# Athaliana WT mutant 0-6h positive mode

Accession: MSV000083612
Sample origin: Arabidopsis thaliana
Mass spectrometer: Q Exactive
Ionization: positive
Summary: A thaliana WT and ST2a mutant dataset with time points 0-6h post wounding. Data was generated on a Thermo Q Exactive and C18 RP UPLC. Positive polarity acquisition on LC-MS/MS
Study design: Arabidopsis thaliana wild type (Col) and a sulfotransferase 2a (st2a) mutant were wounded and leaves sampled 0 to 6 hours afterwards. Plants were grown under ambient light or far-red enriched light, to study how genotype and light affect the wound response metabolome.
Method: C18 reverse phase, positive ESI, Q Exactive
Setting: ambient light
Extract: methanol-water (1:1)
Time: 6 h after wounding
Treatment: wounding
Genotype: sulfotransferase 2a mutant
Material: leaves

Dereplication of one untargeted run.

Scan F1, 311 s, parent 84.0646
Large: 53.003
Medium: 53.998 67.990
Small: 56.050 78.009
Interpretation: Unknown.

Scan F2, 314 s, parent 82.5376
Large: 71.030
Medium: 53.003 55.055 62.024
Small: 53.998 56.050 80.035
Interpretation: Unknown.

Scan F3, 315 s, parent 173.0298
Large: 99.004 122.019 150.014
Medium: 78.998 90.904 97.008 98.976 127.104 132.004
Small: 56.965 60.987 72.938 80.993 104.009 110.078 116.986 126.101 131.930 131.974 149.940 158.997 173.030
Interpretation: Unknown.

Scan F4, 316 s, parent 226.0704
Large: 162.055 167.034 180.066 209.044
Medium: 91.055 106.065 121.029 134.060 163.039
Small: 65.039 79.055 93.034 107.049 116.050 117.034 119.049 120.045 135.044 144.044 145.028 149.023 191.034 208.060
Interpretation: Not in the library, but it fragments like dopa (NC(Cc1ccc(O)c(O)c1)C(=O)O) offset by +27.9949 = +CO. So [M+H]+ of C10H11NO5. The link is tentative.

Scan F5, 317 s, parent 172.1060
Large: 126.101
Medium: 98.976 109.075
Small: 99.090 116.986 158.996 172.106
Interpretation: Unknown.

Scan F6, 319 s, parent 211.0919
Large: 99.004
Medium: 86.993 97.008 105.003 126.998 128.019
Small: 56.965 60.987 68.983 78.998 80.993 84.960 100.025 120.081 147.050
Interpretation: Unassigned.

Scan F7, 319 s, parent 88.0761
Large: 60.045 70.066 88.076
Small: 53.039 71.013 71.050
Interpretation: Likely formula C4H9NO ([M+H]+, ion C4H10NO+).
Structure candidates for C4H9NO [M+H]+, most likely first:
41% N-ethylacetamide, CCNC(C)=O
6% 3-methylazetidin-2-ol, CC1CNC1O
6% 1-methylazetidin-2-ol, CN1CCC1O
4% 2-methylazetidin-2-ol, CC1(O)CCN1
43% not listed

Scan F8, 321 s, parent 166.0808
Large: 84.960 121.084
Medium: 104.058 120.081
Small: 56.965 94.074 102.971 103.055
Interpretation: No confident match or formula.

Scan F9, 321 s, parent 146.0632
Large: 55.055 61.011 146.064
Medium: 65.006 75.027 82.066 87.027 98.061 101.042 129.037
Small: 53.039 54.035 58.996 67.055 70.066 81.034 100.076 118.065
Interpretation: The ion is C6H12NOS+. Likely class: Sulfoxides.

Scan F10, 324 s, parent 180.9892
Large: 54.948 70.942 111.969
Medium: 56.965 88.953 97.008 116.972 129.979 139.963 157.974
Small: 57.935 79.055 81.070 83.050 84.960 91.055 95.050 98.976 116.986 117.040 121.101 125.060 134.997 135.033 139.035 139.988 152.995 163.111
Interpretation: Unknown.

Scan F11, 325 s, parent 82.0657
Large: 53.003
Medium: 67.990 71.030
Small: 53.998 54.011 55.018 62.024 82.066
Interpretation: No annotation.

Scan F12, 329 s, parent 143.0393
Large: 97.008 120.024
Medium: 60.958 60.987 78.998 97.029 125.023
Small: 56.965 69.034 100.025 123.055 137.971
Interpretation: Not annotated.

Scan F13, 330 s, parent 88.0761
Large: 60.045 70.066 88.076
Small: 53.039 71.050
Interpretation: Likely formula C4H9NO ([M+H]+, ion C4H10NO+).
Structure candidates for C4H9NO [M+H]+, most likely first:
41% N-ethylacetamide, CCNC(C)=O
6% 3-methylazetidin-2-ol, CC1CNC1O
6% 1-methylazetidin-2-ol, CN1CCC1O
4% 2-methylazetidin-2-ol, CC1(O)CCN1
43% not listed

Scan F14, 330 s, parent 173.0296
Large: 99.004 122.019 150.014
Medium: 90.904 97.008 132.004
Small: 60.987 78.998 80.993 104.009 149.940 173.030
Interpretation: No confident match or formula.

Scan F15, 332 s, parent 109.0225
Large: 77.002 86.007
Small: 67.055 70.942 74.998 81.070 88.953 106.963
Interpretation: Not annotated.

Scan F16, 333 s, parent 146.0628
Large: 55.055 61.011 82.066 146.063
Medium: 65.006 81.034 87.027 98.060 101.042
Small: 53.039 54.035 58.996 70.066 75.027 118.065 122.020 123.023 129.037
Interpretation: The ion is C6H12NOS+. Likely class: Sulfoxides.

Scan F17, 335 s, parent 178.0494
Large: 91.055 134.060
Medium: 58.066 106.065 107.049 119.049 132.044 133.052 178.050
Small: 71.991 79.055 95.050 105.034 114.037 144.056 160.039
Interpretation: Likely formula C9H7NO3 ([M+H]+, ion C9H8NO3+).

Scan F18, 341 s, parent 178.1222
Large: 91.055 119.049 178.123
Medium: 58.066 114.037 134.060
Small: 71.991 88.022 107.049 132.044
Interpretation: The ion is C11H16NO+.
Structure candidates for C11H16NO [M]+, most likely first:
9% trimethyl-(2-oxo-1-phenylethyl)azanium, C[N+](C)(C)C(C=O)c1ccccc1
9% (4-formylphenyl)methyl-trimethylazanium, C[N+](C)(C)Cc1ccc(C=O)cc1
7% trimethyl(phenacyl)azanium, C[N+](C)(C)CC(=O)c1ccccc1
75% not listed

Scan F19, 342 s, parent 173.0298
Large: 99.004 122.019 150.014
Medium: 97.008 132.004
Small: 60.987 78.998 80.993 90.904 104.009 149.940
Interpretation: Unassigned.

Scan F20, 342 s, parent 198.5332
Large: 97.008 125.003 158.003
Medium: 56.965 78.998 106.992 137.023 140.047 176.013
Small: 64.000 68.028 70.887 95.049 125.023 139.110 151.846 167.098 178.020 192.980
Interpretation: Unassigned.

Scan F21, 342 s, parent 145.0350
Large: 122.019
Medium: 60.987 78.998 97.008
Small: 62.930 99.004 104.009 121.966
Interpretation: No confident match or formula.

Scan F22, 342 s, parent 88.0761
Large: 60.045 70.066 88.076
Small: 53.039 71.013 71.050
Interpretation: Likely formula C4H9NO ([M+H]+, ion C4H10NO+).
Structure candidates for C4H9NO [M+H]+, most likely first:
41% N-ethylacetamide, CCNC(C)=O
6% 3-methylazetidin-2-ol, CC1CNC1O
6% 1-methylazetidin-2-ol, CN1CCC1O
4% 2-methylazetidin-2-ol, CC1(O)CCN1
43% not listed
